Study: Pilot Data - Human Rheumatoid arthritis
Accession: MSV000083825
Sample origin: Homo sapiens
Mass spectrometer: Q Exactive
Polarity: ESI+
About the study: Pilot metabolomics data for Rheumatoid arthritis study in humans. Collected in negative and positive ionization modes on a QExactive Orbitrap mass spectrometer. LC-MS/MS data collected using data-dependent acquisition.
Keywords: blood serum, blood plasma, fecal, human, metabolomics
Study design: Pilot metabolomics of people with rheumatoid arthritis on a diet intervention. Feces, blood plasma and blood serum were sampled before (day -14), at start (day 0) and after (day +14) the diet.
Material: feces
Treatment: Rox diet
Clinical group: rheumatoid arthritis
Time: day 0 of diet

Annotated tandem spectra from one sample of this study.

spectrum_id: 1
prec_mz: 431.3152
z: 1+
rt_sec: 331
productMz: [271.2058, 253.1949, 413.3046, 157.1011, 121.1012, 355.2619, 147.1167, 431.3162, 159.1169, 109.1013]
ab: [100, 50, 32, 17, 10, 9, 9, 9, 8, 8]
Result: The ion is C27H43O4+. Likely class: Steroids and steroid derivatives. Confidence 1.00.
Peaks:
- 431.3162 = precursor
- 413.3046 = C27H41O3+
- 271.2058 = C19H27O+
- 253.1949 = C19H25+
- 159.1169 = C12H15+
- 157.1011 = C12H13+
- 147.1167 = C11H15+
- 121.1012 = C9H13+
- 109.1013 = C8H13+

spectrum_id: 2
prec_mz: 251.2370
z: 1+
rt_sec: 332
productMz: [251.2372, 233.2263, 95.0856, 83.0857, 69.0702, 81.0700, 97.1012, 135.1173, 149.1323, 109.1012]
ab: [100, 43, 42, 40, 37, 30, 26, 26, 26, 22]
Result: The ion is C17H31O+. Confidence 1.00.
Peaks:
- 251.2372 = precursor
- 233.2263 = C17H29+
- 149.1323 = C11H17+
- 135.1173 = C10H15+
- 109.1012 = C8H13+
- 97.1012 = C7H13+
- 95.0856 = C7H11+
- 83.0857 = C6H11+
- 81.0700 = C6H9+
- 69.0702 = C5H9+

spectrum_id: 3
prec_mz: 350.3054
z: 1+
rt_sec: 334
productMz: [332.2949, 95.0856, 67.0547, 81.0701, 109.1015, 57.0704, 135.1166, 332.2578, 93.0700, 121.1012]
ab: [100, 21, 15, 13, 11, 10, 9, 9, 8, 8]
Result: The ion is C22H40NO2+. Confidence 1.00.
Peaks:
- 332.2949 = C22H38NO+
- 135.1166 = C10H15+
- 121.1012 = C9H13+
- 109.1015 = C8H13+
- 95.0856 = C7H11+
- 93.0700 = C7H9+
- 81.0701 = C6H9+
- 67.0547 = C5H7+
- 57.0704 = C4H9+

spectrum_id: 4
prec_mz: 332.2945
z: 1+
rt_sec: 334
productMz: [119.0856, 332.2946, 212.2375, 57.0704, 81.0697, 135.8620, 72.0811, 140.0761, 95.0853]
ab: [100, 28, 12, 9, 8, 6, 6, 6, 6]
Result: The ion is C22H38NO+. Confidence 0.97.
Peaks:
- 332.2946 = precursor
- 212.2375 = C14H30N+
- 119.0856 = C9H11+
- 95.0853 = C7H11+
- 81.0697 = C6H9+
- 72.0811 = C4H10N+
- 57.0704 = C4H9+

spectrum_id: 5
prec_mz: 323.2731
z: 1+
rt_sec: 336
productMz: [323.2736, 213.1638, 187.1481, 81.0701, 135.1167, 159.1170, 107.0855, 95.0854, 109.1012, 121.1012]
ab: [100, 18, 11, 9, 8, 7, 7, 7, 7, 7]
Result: The ion is C24H35+. Confidence 0.94.
Peaks:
- 323.2736 = precursor
- 213.1638 = C16H21+
- 187.1481 = C14H19+
- 159.1170 = C12H15+
- 135.1167 = C10H15+
- 121.1012 = C9H13+
- 109.1012 = C8H13+
- 107.0855 = C8H11+
- 95.0854 = C7H11+
- 81.0701 = C6H9+

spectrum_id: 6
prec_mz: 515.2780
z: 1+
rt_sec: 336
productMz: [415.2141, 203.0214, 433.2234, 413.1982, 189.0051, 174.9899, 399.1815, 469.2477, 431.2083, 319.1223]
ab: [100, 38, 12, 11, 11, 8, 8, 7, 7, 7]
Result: Unassigned.

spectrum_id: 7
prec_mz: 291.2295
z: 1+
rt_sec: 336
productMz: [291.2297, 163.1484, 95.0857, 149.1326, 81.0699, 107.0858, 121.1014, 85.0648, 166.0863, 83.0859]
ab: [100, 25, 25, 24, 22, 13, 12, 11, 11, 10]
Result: The ion is C17H32NaO2+. Another ion of the same compound would help confirm this. Confidence 0.95.
Peaks:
- 291.2297 = precursor
- 163.1484 = C12H19+
- 149.1326 = C11H17+
- 121.1014 = C9H13+
- 107.0858 = C8H11+
- 95.0857 = C7H11+
- 85.0648 = C5H9O+
- 83.0859 = C6H11+
- 81.0699 = C6H9+

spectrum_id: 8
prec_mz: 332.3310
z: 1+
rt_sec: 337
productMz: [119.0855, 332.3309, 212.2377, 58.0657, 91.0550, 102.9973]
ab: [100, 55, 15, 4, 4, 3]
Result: The ion is C23H42N+. Likely class: Benzene and substituted derivatives. Confidence 1.00.
Peaks:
- 332.3309 = precursor
- 212.2377 = C14H30N+
- 119.0855 = C9H11+
- 91.0550 = C7H7+
- 58.0657 = C3H8N+

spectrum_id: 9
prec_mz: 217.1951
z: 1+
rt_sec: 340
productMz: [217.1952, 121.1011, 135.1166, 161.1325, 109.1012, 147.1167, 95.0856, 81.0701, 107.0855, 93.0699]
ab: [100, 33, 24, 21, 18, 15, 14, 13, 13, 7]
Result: The ion is C16H25+. Confidence 1.00.
Peaks:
- 217.1952 = precursor
- 161.1325 = C12H17+
- 147.1167 = C11H15+
- 135.1166 = C10H15+
- 121.1011 = C9H13+
- 109.1012 = C8H13+
- 107.0855 = C8H11+
- 95.0856 = C7H11+
- 93.0699 = C7H9+
- 81.0701 = C6H9+

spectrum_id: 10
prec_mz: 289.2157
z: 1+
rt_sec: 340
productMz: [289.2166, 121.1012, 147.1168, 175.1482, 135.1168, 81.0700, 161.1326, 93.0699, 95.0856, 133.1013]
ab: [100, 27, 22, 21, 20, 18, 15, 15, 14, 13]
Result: The ion is C19H29O2+. Confidence 1.00.
Peaks:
- 289.2166 = precursor
- 175.1482 = C13H19+
- 161.1326 = C12H17+
- 147.1168 = C11H15+
- 135.1168 = C10H15+
- 133.1013 = C10H13+
- 121.1012 = C9H13+
- 95.0856 = C7H11+
- 93.0699 = C7H9+
- 81.0700 = C6H9+

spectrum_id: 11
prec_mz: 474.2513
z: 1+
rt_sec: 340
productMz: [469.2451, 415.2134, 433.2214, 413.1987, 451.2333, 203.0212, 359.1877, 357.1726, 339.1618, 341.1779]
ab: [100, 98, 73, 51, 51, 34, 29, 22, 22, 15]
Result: Unknown.

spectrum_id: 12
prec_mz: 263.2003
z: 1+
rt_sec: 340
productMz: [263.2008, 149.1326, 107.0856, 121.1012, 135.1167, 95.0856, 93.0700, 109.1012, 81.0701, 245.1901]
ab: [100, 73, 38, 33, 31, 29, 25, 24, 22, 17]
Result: The ion is C17H27O2+. Confidence 1.00.
Peaks:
- 263.2008 = precursor
- 245.1901 = C17H25O+
- 149.1326 = C11H17+
- 135.1167 = C10H15+
- 121.1012 = C9H13+
- 109.1012 = C8H13+
- 107.0856 = C8H11+
- 95.0856 = C7H11+
- 93.0700 = C7H9+
- 81.0701 = C6H9+
